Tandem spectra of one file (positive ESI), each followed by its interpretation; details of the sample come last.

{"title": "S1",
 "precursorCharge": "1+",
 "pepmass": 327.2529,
 "peaks": [[123.1168, 9999, "C9H15+"], [295.1693, 9850], [81.0701, 7343, "C6H9+"], [141.1274, 3980, "C9H17O+"], [109.1011, 3681, "C8H13+"], [267.1743, 3668], [313.1795, 3515], [95.0855, 2743, "C7H11+"], [277.2156, 2375, "C18H29O2+"], [249.1635, 2221], [137.0958, 2033, "C9H13O+"], [121.1012, 1812, "C9H13+"], [139.0753, 1676, "C8H11O2+"], [309.1845, 1666]]}
Assignment: Ion C19H35O4+, likely [M+H]+ of C19H34O4; structure open. Estimated probability 0.94. tR 649 s.

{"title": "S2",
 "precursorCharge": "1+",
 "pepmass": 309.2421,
 "peaks": [[277.2159, 9999, "C18H29O2+"], [259.2053, 3205, "C18H27O+"], [231.2106, 2279, "C17H27+"], [249.2213, 1817, "C17H29O+"], [133.1012, 1730, "C10H13+"], [241.1950, 1433, "C18H25+"], [95.0855, 1339, "C7H11+"], [161.1325, 1098, "C12H17+"], [119.0854, 893, "C9H11+"], [147.1169, 849, "C11H15+"], [81.0701, 804, "C6H9+"], [171.1166, 756], [121.1012, 688, "C9H13+"], [93.0699, 644, "C7H9+"]]}
Assignment: The ion is C19H33O3+. Estimated probability 1.00. tR 652 s.

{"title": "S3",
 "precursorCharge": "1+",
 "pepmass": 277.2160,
 "peaks": [[277.2159, 9999, "C18H29O2+ precursor"], [259.2049, 2863, "C18H27O+"], [133.1010, 2678, "C10H13+"], [119.0856, 2380, "C9H11+"], [161.1330, 2148, "C12H17+"], [107.0854, 1998, "C8H11+"], [241.1943, 1915, "C18H25+"], [121.1010, 1795, "C9H13+"], [135.1166, 1786, "C10H15+"], [87.0442, 1767, "C4H7O2+"], [231.2106, 1767, "C17H27+"], [95.0855, 1754, "C7H11+"], [81.0701, 1741, "C6H9+"], [93.0700, 1584, "C7H9+"]]}
Assignment: The ion is C18H29O2+. Estimated probability 1.00. tR 652 s.

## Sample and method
Source given for the study: environmental samples
Instrument: Q Exactive
Method: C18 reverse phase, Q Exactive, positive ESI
Extract: solid phase extraction (PPL), methanol
Material: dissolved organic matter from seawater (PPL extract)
Title: Lab ETNP 2017 and 2018
